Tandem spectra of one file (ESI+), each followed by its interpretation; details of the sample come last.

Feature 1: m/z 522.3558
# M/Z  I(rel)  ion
86.098  2.5  C5H12N+
104.108  11.0  C5H14NO+
125.000  3.1  C2H6O4P+
184.074  46.9  C5H15NO4P+
258.110  1.5
339.289  2.9  C21H39O3+
445.272  1.1
504.347  20.5  C26H51NO6P+ (loss of H2O)
520.687  2.4
522.355  100.0  precursor
Interpretation: lysophosphatidylcholine; LPC 18:1; C26H52NO7P; [M+H]+. tR 113 s.

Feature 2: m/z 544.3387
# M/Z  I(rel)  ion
86.098  1.6  C5H12N+
104.108  7.5  C5H14NO+
125.000  2.0  C2H6O4P+
166.064  0.7
184.074  35.4  C5H15NO4P+
258.111  1.0
485.254  1.4
526.328  13.8  C28H49NO6P+ (loss of H2O)
542.597  1.6
544.339  100.0  precursor
Interpretation: Level 3: LPC 20:4 | C28H50NO7P | [M+H]+. tR 82 s.

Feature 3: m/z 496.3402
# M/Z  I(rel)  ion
86.098  7.1  C5H12N+
104.108  28.2  C5H14NO+
125.000  11.5  C2H6O4P+
184.073  92.3  C5H15NO4P+
258.110  5.6  C8H21NO6P+
313.274  13.2  C19H37O3+
419.256  5.1  C21H40O6P+ (loss of C3H11NO)
478.329  62.7  C24H49NO6P+ (loss of H2O)
494.753  7.4
496.338  100.0  precursor
Interpretation: Level 3: LPC 16:0 | C24H50NO7P | [M+H]+. tR 98 s.

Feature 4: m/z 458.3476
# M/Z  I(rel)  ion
89.059  6.1
121.065  7.6  C8H9O+
133.087  9.5
165.090  8.7
209.119  4.2  C12H17O3+
247.208  6.1  C17H27O+
291.230  9.1
315.182  51.5  C16H27O6+
441.321  100.0  C25H45O6+ (loss of NH3)
458.349  81.4  precursor
Interpretation: Ion C25H48NO6+, likely [M+NH4]+ of C25H44O6; structure open. Likely class: Benzene and substituted derivatives. tR 97 s.
Possible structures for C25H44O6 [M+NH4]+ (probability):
CCCCCCC(C)(C)c1ccc(OCCOCCOCCOCCOCCO)cc1: 50%
CCCCCCCCCc1ccc(OCCOCCOCCOCCOCCO)cc1: 6%
CCC(C)CCC(CC)c1ccc(OCCOCCOCCOCCOCCO)cc1: 4%
CCCCCC(C)(CC)c1ccc(OCCOCCOCCOCCOCCO)cc1: 4%
other: 36%

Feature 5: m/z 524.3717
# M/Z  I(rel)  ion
86.098  3.1
104.108  14.6  C5H14NO+
125.000  4.1  C2H6O4P+
184.074  56.5  C5H15NO4P+
258.110  2.0
341.306  4.5  C21H41O3+
447.288  1.6
506.362  29.7  C26H53NO6P+ (loss of H2O)
522.695  3.2
524.370  100.0  precursor
Interpretation: Fragments are those of a lysophosphatidylcholine. Mass fits LPC 18:0, C26H54NO7P, as [M+H]+. tR 144 s.

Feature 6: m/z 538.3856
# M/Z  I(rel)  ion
86.100  3.0
104.107  2.6  C5H14NO+
184.072  32.4  C5H15NO4P+
283.039  3.6
485.392  7.6
503.409  9.8
520.371  3.1
520.398  2.8
521.424  16.0
538.385  100.0  precursor
Interpretation: [M+H]+ of LPC 19:0, C27H56NO7P (rule-based lipid annotation). tR 164 s.

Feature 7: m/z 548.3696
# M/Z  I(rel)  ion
86.098  0.9
104.108  6.6  C5H14NO+
184.073  15.1  C5H15NO4P+
195.038  1.3
488.319  0.9
489.240  13.2
492.279  0.6
530.358  5.4  C28H53NO6P+ (loss of H2O)
546.600  0.6
548.365  100.0
Interpretation: Lipid: LPC 20:2 (C28H54NO7P, [M+H]+). tR 124 s.

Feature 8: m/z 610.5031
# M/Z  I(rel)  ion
279.232  21.7  C18H31O2+
389.339  6.7
403.358  7.4  C27H47O2+
435.346  11.9  C27H47O4+
511.358  13.9
539.445  7.8  C36H59O3+ (loss of H9NO3)
557.454  47.7  C36H61O4+ (loss of 2 H2O + NH3)
575.468  100.0  C36H63O5+ (loss of H2O + NH3)
593.474  62.7  C36H65O6+ (loss of NH3)
610.503  17.8  precursor
Interpretation: Ion C36H68NO6+, likely [M+NH4]+ of C36H64O6; structure open. tR 122 s.

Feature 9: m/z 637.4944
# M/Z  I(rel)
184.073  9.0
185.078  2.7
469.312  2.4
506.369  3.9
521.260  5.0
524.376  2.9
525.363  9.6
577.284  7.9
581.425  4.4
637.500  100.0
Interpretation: Unassigned. tR 145 s.

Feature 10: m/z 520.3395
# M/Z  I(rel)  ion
86.098  4.8
104.108  19.0  C5H14NO+
125.000  7.2  C2H6O4P+
184.074  72.0  C5H15NO4P+
258.111  3.5  C8H21NO6P+
337.274  5.1  C21H37O3+
443.256  3.3  C23H40O6P+ (loss of C3H11NO)
502.329  42.4  C26H49NO6P+ (loss of H2O)
518.676  4.8
520.338  100.0  precursor
Interpretation: lysophosphatidylcholine; LPC 18:2; C26H50NO7P; [M+H]+. tR 82 s.

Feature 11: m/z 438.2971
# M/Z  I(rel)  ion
155.010  1.4  C3H8O5P+
239.149  7.5
266.285  31.3  C18H36N+
284.294  17.3  C18H38NO+
319.196  2.0
364.258  4.0
403.322  1.5
420.287  13.5  C21H43NO5P+ (loss of H2O)
421.351  3.7
438.296  100.0  precursor
Interpretation: [M+H]+ of C21H44NO6P. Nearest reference: LPE O-16:1; the fit is partial. The chain is known only by its carbons and double bonds. Class: ether lysophosphatidylethanolamine. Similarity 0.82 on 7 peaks. tR 126 s.

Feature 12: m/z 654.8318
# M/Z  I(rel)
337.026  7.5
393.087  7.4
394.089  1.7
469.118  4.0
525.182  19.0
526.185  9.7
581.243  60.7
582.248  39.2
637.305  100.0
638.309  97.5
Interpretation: No annotation. tR 164 s.

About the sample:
Organism: Homo sapiens
Method: positive mode QTOF
Clinical group: healthy control
Material: fasted plasma
Study: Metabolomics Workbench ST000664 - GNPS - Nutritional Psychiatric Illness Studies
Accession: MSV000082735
